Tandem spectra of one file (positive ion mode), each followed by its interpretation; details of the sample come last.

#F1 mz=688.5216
    {89.0594, 999} C4H9O2+
    {133.0858, 636} C6H13O3+
    {503.3058, 223} C22H47O12+ (C12H27N lost)
    {177.1121, 147} C8H17O4+
    {87.0438, 103} C4H7O2+
    {221.1384, 44} C10H21O5+
    {131.0702, 28} C6H11O3+
    {688.5198, 28} precursor
    {283.1753, 23} C12H27O7+
    {459.2797, 22}
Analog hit: Polidocanol | CCCCCCCCCCCCOCCOCCOCCOCCOCCOCCOCCOCCOCCO | [M+NH4]+ | delta +88.0524 | +C4H8O2. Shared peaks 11, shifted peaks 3. Likely C34H70O12, observed as [M+NH4]+. The link is tentative. Elutes at 11.8 min.

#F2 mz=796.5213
    {181.1221, 999} C11H17O2+
    {796.5173, 639} precursor
    {199.1325, 477} C11H19O3+
    {167.1066, 293} C10H15O2+
    {125.0958, 273} C8H13O+
    {383.2427, 236} C21H35O6+
    {143.0702, 145} C7H11O3+
    {185.1171, 140} C10H17O3+
    {107.0853, 93} C8H11+
    {121.1010, 93} C9H13+
C43H70O12, seen as [M+NH4]+. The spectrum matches Trinactin, CCC1CC2CCC(O2)C(C)C(=O)OC(CC)CC2CCC(O2)C(C)C(=O)OC(CC)CC2CCC(O2)C(C)C(=O)OC(C)CC2CCC(O2)C(C)C(=O)O1 (MSI level 2). Elutes at 11.9 min.

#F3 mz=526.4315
    {89.0595, 999}
    {133.0857, 677}
    {327.2010, 561} C14H31O8+ (C13H29N lost)
    {177.1121, 123}
    {239.1489, 47} C10H23O6+
    {283.1752, 46} C12H27O7+
    {87.0439, 32}
    {221.1384, 31}
Ion C27H60NO8+, likely [M+NH4]+ of C27H56O8; structure open. Class: Organooxygen compounds. Elutes at 11.8 min.
Structure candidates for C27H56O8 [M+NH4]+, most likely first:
CCCCCCCCCCCCCOCCOCCOCCOCCOCCOCCOCCO: 19%
CCCCCCCCCCCC(C)OCCOCCOCCOCCOCCOCCOCCO (in silico): 10%
other: 71%

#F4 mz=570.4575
    {89.0594, 999} C4H9O2+
    {133.0856, 653} C6H13O3+
    {371.2266, 435} C16H35O9+ (C13H29N lost)
    {177.1120, 139} C8H17O4+
    {283.1749, 45} C12H27O7+
    {87.0438, 44} C4H7O2+
    {327.2006, 38}
    {221.1381, 30}
    {239.1485, 21}
Ion C29H64NO9+, likely [M+NH4]+ of C29H60O9; structure open. Class: Organooxygen compounds. Elutes at 12.2 min.
Structure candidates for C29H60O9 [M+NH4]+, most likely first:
CCCCCCCCCCCC(C)OCCOCCOCCOCCOCCOCCOCCOCCO: 26%
CCCCCCCCCCCCCOCCOCCOCCOCCOCCOCCOCCOCCO: 14%
CCCCCCCCCCC(CC)OCCOCCOCCOCCOCCOCCOCCOCCO (in silico): 4%
CCCCCCC(CCCCCC)OCCOCCOCCOCCOCCOCCOCCOCCO (in silico): 3%
other: 53%

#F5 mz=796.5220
    {181.1221, 999} C11H17O2+
    {796.5181, 619} precursor
    {199.1325, 445} C11H19O3+
    {125.0958, 290} C8H13O+
    {167.1065, 271} C10H15O2+
    {383.2428, 211} C21H35O6+
    {143.0701, 138} C7H11O3+
    {185.1171, 133} C10H17O3+
    {107.0853, 94} C8H11+
    {121.1009, 90} C9H13+
[M+NH4]+, C43H70O12, CCC1CC2CCC(O2)C(C)C(=O)OC(CC)CC2CCC(O2)C(C)C(=O)OC(CC)CC2CCC(O2)C(C)C(=O)OC(C)CC2CCC(O2)C(C)C(=O)O1, Trinactin [level 2]. Belongs to Macrolides and analogues. Elutes at 11.8 min.

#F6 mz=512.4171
    {89.0595, 999} C4H9O2+
    {133.0858, 660} C6H13O3+
    {327.2011, 524} C14H31O8+ (C12H27N lost)
    {177.1122, 116} C8H17O4+
    {283.1754, 56} C12H27O7+
    {239.1490, 47} C10H23O6+
    {221.1385, 27}
    {87.0439, 26}
Ion C26H58NO8+, likely [M+NH4]+ of C26H54O8; structure open. Class: Organooxygen compounds. Elutes at 11.8 min.
Structure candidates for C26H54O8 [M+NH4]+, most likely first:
Dodecylheptaglycol, CCCCCCCCCCCCOCCOCCOCCOCCOCCOCCOCCO: 30%
CCCCCCCCCCC(C)OCCOCCOCCOCCOCCOCCOCCO (in silico): 5%
other: 65%

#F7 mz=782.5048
    {181.1222, 999} C11H17O2+
    {782.5026, 756} precursor
    {167.1065, 698} C10H15O2+
    {199.1326, 451} C11H19O3+
    {383.2430, 423} C21H35O6+
    {185.1171, 347} C10H17O3+
    {125.0958, 276} C8H13O+
    {143.0702, 226} C7H11O3+
    {121.1010, 199} C9H13+
    {111.0803, 134} C7H11O+
C42H68O12, seen as [M+NH4]+. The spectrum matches Dinactin, C12CCC(CC(CC)OC(=O)C(C)C3CCC(CC(C)OC(=O)C(C)C4CCC(CC(CC)OC(=O)C(C)C5CCC(CC(C)OC(=O)C1C)O5)O4)O3)O2 (MSI level 2). Compound class: Phenylpropanoids and polyketides > Macrolides and analogues. Elutes at 11.7 min.

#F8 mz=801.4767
    {801.4743, 999} precursor
    {405.2251, 173}
    {419.2408, 156}
    {603.3507, 136}
    {221.1149, 82} C11H18NaO3+
    {617.3658, 31}
    {207.0991, 22} C10H16NaO3+
    {89.0493, 15}
    {89.0563, 12}
Level 2: Trinactin | C43H70O12 | [M+Na]+ | CCC1CC2CCC(O2)C(C)C(=O)OC(CC)CC2CCC(O2)C(C)C(=O)OC(CC)CC2CCC(O2)C(C)C(=O)OC(C)CC2CCC(O2)C(C)C(=O)O1. Compound class: Phenylpropanoids and polyketides > Macrolides and analogues. Elutes at 11.9 min.

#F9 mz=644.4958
    {89.0594, 999} C4H9O2+
    {133.0856, 598} C6H13O3+
    {459.2789, 263} C20H43O11+ (C12H27N lost)
    {177.1120, 139} C8H17O4+
    {87.0438, 78} C4H7O2+
    {221.1379, 28} C10H21O5+
    {131.0701, 27} C6H11O3+
    {415.2529, 25} C18H39O10+
    {644.4915, 21} precursor
    {283.1748, 21} C12H27O7+
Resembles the [M+NH4]+ spectrum of Polidocanol (CCCCCCCCCCCCOCCOCCOCCOCCOCCOCCOCCOCCOCCO, m/z 600.4681); the precursor differs by +C2H4O. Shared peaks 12, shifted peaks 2. So [M+NH4]+ of C32H66O11. The formula is firmer than the structure. Elutes at 12.0 min.

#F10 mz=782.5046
    {181.1223, 999} C11H17O2+
    {782.5045, 776} precursor
    {167.1067, 710} C10H15O2+
    {199.1327, 460} C11H19O3+
    {383.2435, 426} C21H35O6+
    {185.1173, 368} C10H17O3+
    {125.0959, 266} C8H13O+
    {143.0703, 215} C7H11O3+
    {121.1010, 199} C9H13+
    {111.0803, 128} C7H11O+
[M+NH4]+, C42H68O12, CCC1CC2CCC(O2)C(C)C(=O)OC(C)CC2CCC(O2)C(C)C(=O)OC(CC)CC2CCC(O2)C(C)C(=O)OC(C)CC2CCC(O2)C(C)C(=O)O1, Dinactin [level 2]. Elutes at 11.8 min.

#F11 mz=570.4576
    {89.0596, 999} C4H9O2+
    {133.0859, 634} C6H13O3+
    {371.2274, 426} C16H35O9+ (C13H29N lost)
    {177.1123, 131} C8H17O4+
    {87.0439, 44} C4H7O2+
    {283.1756, 43} C12H27O7+
    {327.2014, 40} C14H31O8+
    {221.1385, 29}
Ion C29H64NO9+, likely [M+NH4]+ of C29H60O9; structure open. Class: Organooxygen compounds. Elutes at 11.8 min.
Structure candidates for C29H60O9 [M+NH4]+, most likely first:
CCCCCCCCCCCC(C)OCCOCCOCCOCCOCCOCCOCCOCCO: 26%
CCCCCCCCCCCCCOCCOCCOCCOCCOCCOCCOCCOCCO: 14%
CCCCCCCCCCC(CC)OCCOCCOCCOCCOCCOCCOCCOCCO (in silico): 4%
CCCCCCC(CCCCCC)OCCOCCOCCOCCOCCOCCOCCOCCO (in silico): 3%
other: 53%

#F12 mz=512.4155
    {89.0595, 999} C4H9O2+
    {133.0858, 656} C6H13O3+
    {327.2012, 508} C14H31O8+ (C12H27N lost)
    {177.1122, 123} C8H17O4+
    {283.1754, 51} C12H27O7+
    {239.1490, 49} C10H23O6+
    {87.0439, 33}
    {221.1384, 28}
    {195.1226, 20}
Ion C26H58NO8+, likely [M+NH4]+ of C26H54O8; structure open. Class: Organooxygen compounds. Elutes at 11.7 min.
Structure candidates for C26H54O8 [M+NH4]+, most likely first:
Dodecylheptaglycol, CCCCCCCCCCCCOCCOCCOCCOCCOCCOCCOCCO: 30%
CCCCCCCCCCC(C)OCCOCCOCCOCCOCCOCCOCCO (in silico): 5%
other: 65%

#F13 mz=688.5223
    {89.0594, 999} C4H9O2+
    {133.0858, 634} C6H13O3+
    {503.3057, 246} C22H47O12+ (C12H27N lost)
    {177.1122, 132} C8H17O4+
    {87.0438, 108} C4H7O2+
    {221.1383, 38} C10H21O5+
    {688.5195, 33} precursor
    {131.0701, 31} C6H11O3+
    {415.2548, 22}
    {283.1758, 21}
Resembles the [M+NH4]+ spectrum of Polidocanol (CCCCCCCCCCCCOCCOCCOCCOCCOCCOCCOCCOCCOCCO, m/z 600.4681); the precursor differs by +C4H8O2. 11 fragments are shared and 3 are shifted. So [M+NH4]+ of C34H70O12. The scaffold is a hypothesis. Elutes at 12.2 min.

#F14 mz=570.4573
    {89.0595, 999} C4H9O2+
    {133.0857, 655} C6H13O3+
    {371.2269, 463} C16H35O9+ (C13H29N lost)
    {177.1121, 140} C8H17O4+
    {87.0439, 46} C4H7O2+
    {283.1752, 46} C12H27O7+
    {327.2010, 45} C14H31O8+
    {221.1383, 30}
    {239.1488, 21}
Ion C29H64NO9+, likely [M+NH4]+ of C29H60O9; structure open. Elutes at 11.7 min.
Structure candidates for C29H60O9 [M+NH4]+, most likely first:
CCCCCCCCCCCC(C)OCCOCCOCCOCCOCCOCCOCCOCCO: 26%
CCCCCCCCCCCCCOCCOCCOCCOCCOCCOCCOCCOCCO: 14%
CCCCCCCCCCC(CC)OCCOCCOCCOCCOCCOCCOCCOCCO (in silico): 4%
CCCCCCC(CCCCCC)OCCOCCOCCOCCOCCOCCOCCOCCO (in silico): 3%
other: 53%

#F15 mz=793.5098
    {181.1223, 999} C11H17O2+
    {199.1327, 429} C11H19O3+
    {125.0960, 403} C8H13O+
    {107.0854, 112} C8H11+
    {143.0703, 91} C7H11O3+
    {135.1167, 65} C10H15+
    {397.2585, 58} C22H37O6+
    {163.1117, 56} C11H15O+
    {139.1117, 53} C9H15O+
    {97.1010, 52} C7H13+
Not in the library, but it fragments like Dinactin (CCC1CC2CCC(O2)C(C)C(=O)OC(C)CC2CCC(O2)C(C)C(=O)OC(CC)CC2CCC(O2)C(C)C(=O)OC(C)CC2CCC(O2)C(C)C(=O)O1) offset by +28.0313 = +C2H4. (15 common, 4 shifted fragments) Ion C44H73O12+, neutral C44H72O12. The link is tentative. Elutes at 12.1 min.

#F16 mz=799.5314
    {181.1223, 999} C11H17O2+
    {799.5272, 862} precursor
    {182.1257, 707}
    {199.1325, 466} C11H19O3+
    {125.0958, 383} C8H13O+
    {200.1359, 278}
    {167.1066, 262} C10H15O2+
    {183.1280, 251}
    {126.0992, 183}
    {168.1101, 176}
Composition C42H75N2O12+; not identified further. This ion alone may not settle the call. Elutes at 11.8 min.

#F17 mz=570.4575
    {89.0596, 999} C4H9O2+
    {133.0859, 630} C6H13O3+
    {371.2272, 416} C16H35O9+ (C13H29N lost)
    {177.1123, 136} C8H17O4+
    {87.0439, 47} C4H7O2+
    {327.2013, 40}
    {283.1754, 39}
    {221.1386, 28}
Ion C29H64NO9+, likely [M+NH4]+ of C29H60O9; structure open. Class: Organooxygen compounds. Elutes at 11.9 min.
Structure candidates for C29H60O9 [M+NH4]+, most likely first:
CCCCCCCCCCCC(C)OCCOCCOCCOCCOCCOCCOCCOCCO: 26%
CCCCCCCCCCCCCOCCOCCOCCOCCOCCOCCOCCOCCO: 14%
CCCCCCCCCCC(CC)OCCOCCOCCOCCOCCOCCOCCOCCO (in silico): 4%
CCCCCCC(CCCCCC)OCCOCCOCCOCCOCCOCCOCCOCCO (in silico): 3%
other: 53%

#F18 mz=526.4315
    {89.0595, 999}
    {133.0858, 685}
    {327.2009, 574} C14H31O8+ (C13H29N lost)
    {177.1121, 124}
    {239.1488, 51} C10H23O6+
    {283.1751, 47} C12H27O7+
    {87.0439, 30}
    {221.1383, 28}
Ion C27H60NO8+, likely [M+NH4]+ of C27H56O8; structure open. Class: Organooxygen compounds. Elutes at 12.2 min.
Structure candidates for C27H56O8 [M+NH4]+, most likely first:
CCCCCCCCCCCCCOCCOCCOCCOCCOCCOCCOCCO: 19%
CCCCCCCCCCCC(C)OCCOCCOCCOCCOCCOCCOCCO (in silico): 10%
other: 71%

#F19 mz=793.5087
    {181.1223, 999} C11H17O2+
    {125.0960, 420} C8H13O+
    {199.1327, 406} C11H19O3+
    {107.0854, 114} C8H11+
    {143.0703, 78} C7H11O3+
    {135.1168, 66} C10H15+
    {163.1117, 55} C11H15O+
    {397.2587, 52} C22H37O6+
    {139.1118, 46} C9H15O+
    {97.1010, 45} C7H13+
Composition C44H73O12+; not identified further. Elutes at 11.8 min.

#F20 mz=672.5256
    {89.0595, 999} C4H9O2+
    {133.0859, 641} C6H13O3+
    {459.2802, 288} C20H43O11+
    {177.1124, 139} C8H17O4+
    {87.0439, 82} C4H7O2+
    {221.1387, 36}
    {672.5253, 33} precursor
    {371.2275, 26}
    {415.2536, 25}
    {131.0703, 24}
Ion C34H74NO11+, likely [M+NH4]+ of C34H70O11; structure open. Class: Organooxygen compounds. Elutes at 12.1 min.
Structure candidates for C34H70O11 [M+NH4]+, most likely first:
CCCCCCCCCCCCCCOCCOCCOCCOCCOCCOCCOCCOCCOCCOCCO: 28%
CCCCCCCCCCCCC(C)OCCOCCOCCOCCOCCOCCOCCOCCOCCOCCO (in silico): 5%
other: 67%

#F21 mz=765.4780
    {181.1222, 999} C11H17O2+
    {167.1065, 783} C10H15O2+
    {125.0958, 442} C8H13O+
    {199.1325, 391} C11H19O3+
    {185.1171, 320} C10H17O3+
    {121.1010, 242} C9H13+
    {143.0702, 222} C7H11O3+
    {383.2429, 197} C21H35O6+
    {111.0802, 181} C7H11O+
    {93.0696, 136} C7H9+
Composition C42H69O12+; not identified further. Class: Macrolides and analogues. Elutes at 11.8 min.

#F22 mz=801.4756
    {801.4742, 999} precursor
    {405.2249, 149}
    {419.2406, 131}
    {603.3506, 114}
    {221.1148, 64} C11H18NaO3+
    {617.3655, 25}
    {207.0991, 19} C10H16NaO3+
    {89.0493, 14}
    {89.0563, 13}
C43H70O12, seen as [M+Na]+. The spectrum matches Trinactin, CCC1CC2CCC(O2)C(C)C(=O)OC(CC)CC2CCC(O2)C(C)C(=O)OC(CC)CC2CCC(O2)C(C)C(=O)OC(C)CC2CCC(O2)C(C)C(=O)O1 (MSI level 2). (Macrolides and analogues). Elutes at 12.0 min.

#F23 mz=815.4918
    {815.4886, 999} precursor
    {419.2404, 284} C22H36NaO6+
    {617.3649, 147}
    {221.1147, 104} C11H18NaO3+
    {405.2247, 22} C21H34NaO6+
    {433.2560, 20} C23H38NaO6+
    {603.3505, 9}
Composition C44H72NaO12+; not identified further. Elutes at 12.0 min.

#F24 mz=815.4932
    {815.4902, 999} precursor
    {419.2408, 373}
    {617.3663, 171}
    {221.1149, 122} C11H18NaO3+
Composition C44H72NaO12+; not identified further. Elutes at 11.8 min.

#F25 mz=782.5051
    {181.1221, 999} C11H17O2+
    {782.5017, 795} precursor
    {167.1065, 721} C10H15O2+
    {199.1324, 469} C11H19O3+
    {383.2426, 425} C21H35O6+
    {185.1170, 391} C10H17O3+
    {125.0958, 272} C8H13O+
    {143.0701, 246} C7H11O3+
    {121.1009, 205} C9H13+
    {111.0802, 133} C7H11O+
[M+NH4]+ of Dinactin (C42H68O12); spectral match. C12CCC(CC(CC)OC(=O)C(C)C3CCC(CC(C)OC(=O)C(C)C4CCC(CC(CC)OC(=O)C(C)C5CCC(CC(C)OC(=O)C1C)O5)O4)O3)O2. Elutes at 11.9 min.

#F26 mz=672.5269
    {89.0595, 999} C4H9O2+
    {133.0858, 656} C6H13O3+
    {459.2800, 300} C20H43O11+
    {177.1122, 134} C8H17O4+
    {87.0439, 81} C4H7O2+
    {221.1385, 41} C10H21O5+
    {672.5259, 33} precursor
    {415.2540, 30}
    {131.0702, 26}
    {371.2271, 26}
Ion C34H74NO11+, likely [M+NH4]+ of C34H70O11; structure open. Class: Organooxygen compounds. Elutes at 11.8 min.
Structure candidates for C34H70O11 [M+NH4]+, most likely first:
CCCCCCCCCCCCCCOCCOCCOCCOCCOCCOCCOCCOCCOCCOCCO: 28%
CCCCCCCCCCCCC(C)OCCOCCOCCOCCOCCOCCOCCOCCOCCOCCO (in silico): 5%
other: 67%

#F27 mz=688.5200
    {89.0595, 999} C4H9O2+
    {133.0858, 625} C6H13O3+
    {503.3059, 235} C22H47O12+ (C12H27N lost)
    {177.1122, 133} C8H17O4+
    {87.0439, 102} C4H7O2+
    {221.1386, 36} C10H21O5+
    {688.5189, 32} precursor
    {131.0702, 29} C6H11O3+
    {283.1756, 27} C12H27O7+
    {459.2792, 26} C20H43O11+
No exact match. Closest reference: Polidocanol, CCCCCCCCCCCCOCCOCCOCCOCCOCCOCCOCCOCCOCCO ([M+NH4]+ 600.4681), shifted by +88.0524 (+C4H8O2). (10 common, 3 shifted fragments) Ion C34H74NO12+, neutral C34H70O12. The formula is firmer than the structure. Elutes at 11.9 min.

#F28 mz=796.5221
    {181.1223, 999} C11H17O2+
    {796.5197, 629} precursor
    {199.1327, 465} C11H19O3+
    {125.0959, 278} C8H13O+
    {167.1067, 278} C10H15O2+
    {383.2433, 224} C21H35O6+
    {143.0703, 144} C7H11O3+
    {185.1173, 142} C10H17O3+
    {107.0854, 98} C8H11+
    {121.1011, 89} C9H13+
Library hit: Trinactin; C43H70O12; [M+NH4]+; C1CC2CC(CC)OC(=O)C(C)C3CCC(CC(C)OC(=O)C(C)C4CCC(CC(CC)OC(=O)C(C)C5CCC(CC(CC)OC(=O)C(C)C1O2)O5)O4)O3. Class: Phenylpropanoids and polyketides > Macrolides and analogues. Elutes at 12.0 min.

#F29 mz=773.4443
    {773.4413, 999} precursor
    {391.2086, 128} C20H32NaO6+
    {405.2242, 121} C21H34NaO6+
    {589.3332, 96} C31H50NaO9+ (C10H16O3 lost)
    {575.3181, 49} C30H48NaO9+ (C11H18O3 lost)
    {207.0988, 49} C10H16NaO3+
    {221.1145, 18} C11H18NaO3+
    {85.9347, 13}
    {85.9414, 12}
C41H66O12, seen as [M+Na]+. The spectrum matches Monactin, CCC1CC2CCC(O2)C(C)C(=O)OC(C)CC2CCC(O2)C(C)C(=O)OC(C)CC2CCC(O2)C(C)C(=O)OC(C)CC2CCC(O2)C(C)C(=O)O1 (MSI level 2). Elutes at 11.7 min.

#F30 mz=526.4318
    {89.0595, 999}
    {133.0859, 590}
    {328.2047, 339}
    {327.2012, 314} C14H31O8+ (C13H29N lost)
    {90.0630, 174}
    {134.0893, 170}
    {177.1122, 101}
    {178.1156, 38}
    {239.1490, 36}
    {87.0440, 33}
Ion C27H60NO8+, likely [M+NH4]+ of C27H56O8; structure open. Class: Organooxygen compounds. Elutes at 12.1 min.
Structure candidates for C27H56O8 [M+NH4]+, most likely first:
CCCCCCCCCCCCCOCCOCCOCCOCCOCCOCCOCCO: 18%
CCCCCCCCCCCC(C)OCCOCCOCCOCCOCCOCCOCCO (in silico): 6%
other: 76%

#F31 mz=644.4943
    {89.0595, 999} C4H9O2+
    {133.0858, 609} C6H13O3+
    {459.2790, 271} C20H43O11+ (C12H27N lost)
    {177.1121, 133} C8H17O4+
    {87.0439, 80} C4H7O2+
    {221.1383, 33}
    {415.2529, 25}
    {131.0701, 23}
    {644.4924, 22} precursor
    {149.0595, 22}
Ion C32H70NO11+, likely [M+NH4]+ of C32H66O11; structure open. Class: Organooxygen compounds. Elutes at 12.1 min.
Structure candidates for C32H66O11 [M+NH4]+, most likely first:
CCCCCCCCCCCCOCCOCCOCCOCCOCCOCCOCCOCCOCCOCCO: 37%
CC(C)CC(C)CC(CC(C)C)OCCOCCOCCOCCOCCOCCOCCOCCOCCOCCO: 6%
CCCCCCCCCCC(C)OCCOCCOCCOCCOCCOCCOCCOCCOCCOCCO (in silico): 4%
other: 53%

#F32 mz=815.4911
    {420.2441, 999} C31H32O+•
    {419.2408, 987}
    {618.3694, 694}
    {221.1148, 524} C11H18NaO3+
    {617.3655, 255}
    {222.1184, 170}
    {434.2604, 45}
    {406.2282, 43}
    {405.2243, 42} C21H34NaO6+
    {604.3521, 39}
Composition C44H72NaO12+; not identified further. Elutes at 11.9 min.

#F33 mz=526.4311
    {89.0595, 999}
    {133.0858, 677}
    {327.2011, 551} C14H31O8+ (C13H29N lost)
    {177.1122, 125}
    {283.1753, 50} C12H27O7+
    {239.1489, 45} C10H23O6+
    {87.0439, 33}
    {221.1385, 30}
Ion C27H60NO8+, likely [M+NH4]+ of C27H56O8; structure open. Class: Organooxygen compounds. Elutes at 11.7 min.
Structure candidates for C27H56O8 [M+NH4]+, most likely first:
CCCCCCCCCCCCCOCCOCCOCCOCCOCCOCCOCCO: 19%
CCCCCCCCCCCC(C)OCCOCCOCCOCCOCCOCCOCCO (in silico): 10%
other: 71%

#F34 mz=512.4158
    {89.0595, 999} C4H9O2+
    {133.0858, 645} C6H13O3+
    {327.2011, 496} C14H31O8+ (C12H27N lost)
    {177.1122, 112} C8H17O4+
    {283.1754, 50} C12H27O7+
    {239.1488, 45} C10H23O6+
    {87.0439, 32}
    {221.1384, 27}
Ion C26H58NO8+, likely [M+NH4]+ of C26H54O8; structure open. Class: Organooxygen compounds. Elutes at 12.1 min.
Structure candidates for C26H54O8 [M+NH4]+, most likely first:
Dodecylheptaglycol, CCCCCCCCCCCCOCCOCCOCCOCCOCCOCCOCCO: 30%
CCCCCCCCCCC(C)OCCOCCOCCOCCOCCOCCOCCO (in silico): 5%
other: 65%

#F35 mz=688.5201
    {89.0595, 999} C4H9O2+
    {133.0858, 624} C6H13O3+
    {503.3062, 235} C22H47O12+ (C12H27N lost)
    {177.1122, 135} C8H17O4+
    {87.0438, 103} C4H7O2+
    {221.1386, 39}
    {131.0702, 34}
    {688.5197, 34} precursor
    {283.1750, 25}
    {459.2804, 23}
Ion C34H74NO12+, likely [M+NH4]+ of C34H70O12; structure open. Class: Organooxygen compounds. Elutes at 12.0 min.
Structure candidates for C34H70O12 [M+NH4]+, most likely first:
CCCCCCCCCCCCOCCOCCOCCOCCOCCOCCOCCOCCOCCOCCOCCO: 36%
CCCCCCCCCCC(C)OCCOCCOCCOCCOCCOCCOCCOCCOCCOCCOCCO (in silico): 4%
other: 60%

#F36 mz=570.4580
    {89.0595, 999} C4H9O2+
    {133.0857, 629} C6H13O3+
    {371.2269, 424} C16H35O9+ (C13H29N lost)
    {177.1121, 140} C8H17O4+
    {283.1752, 46} C12H27O7+
    {87.0438, 43} C4H7O2+
    {327.2009, 39}
    {221.1384, 29}
    {239.1488, 21}
Ion C29H64NO9+, likely [M+NH4]+ of C29H60O9; structure open. Elutes at 12.1 min.
Structure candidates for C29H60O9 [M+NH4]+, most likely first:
CCCCCCCCCCCC(C)OCCOCCOCCOCCOCCOCCOCCOCCO: 26%
CCCCCCCCCCCCCOCCOCCOCCOCCOCCOCCOCCOCCO: 14%
CCCCCCCCCCC(CC)OCCOCCOCCOCCOCCOCCOCCOCCO (in silico): 4%
CCCCCCC(CCCCCC)OCCOCCOCCOCCOCCOCCOCCOCCO (in silico): 3%
other: 53%

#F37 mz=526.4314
    {89.0595, 999}
    {133.0858, 681}
    {327.2011, 540} C14H31O8+ (C13H29N lost)
    {177.1122, 119}
    {283.1753, 49} C12H27O7+
    {239.1489, 45} C10H23O6+
    {87.0439, 34}
    {221.1384, 27}
Ion C27H60NO8+, likely [M+NH4]+ of C27H56O8; structure open. Class: Organooxygen compounds. Elutes at 11.9 min.
Structure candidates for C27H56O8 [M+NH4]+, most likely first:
CCCCCCCCCCCCCOCCOCCOCCOCCOCCOCCOCCO: 19%
CCCCCCCCCCCC(C)OCCOCCOCCOCCOCCOCCOCCO (in silico): 10%
other: 71%

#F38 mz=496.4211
    {89.0596, 999}
    {283.1754, 651} C12H27O7+
    {133.0859, 575}
    {177.1123, 132}
    {195.1227, 54} C8H19O5+
    {239.1490, 53} C10H23O6+
    {87.0440, 26}
Ion C26H58NO7+, likely [M+NH4]+ of C26H54O7; structure open. Elutes at 11.8 min.
Structure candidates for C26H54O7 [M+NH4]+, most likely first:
3,6,9,12,15,18-Hexaoxadotriacontan-1-ol, CCCCCCCCCCCCCCOCCOCCOCCOCCOCCOCCO: 30%
CCCCCCCCCCCCC(C)OCCOCCOCCOCCOCCOCCO (in silico): 7%
other: 63%

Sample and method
Sample origin: Amycolatopsis japonicum
Acquired on: Orbitrap ID-X
Preparation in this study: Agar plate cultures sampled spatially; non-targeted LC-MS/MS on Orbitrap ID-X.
Setting: agar plate
Genotype: EDDS gene deletion mutant
Project: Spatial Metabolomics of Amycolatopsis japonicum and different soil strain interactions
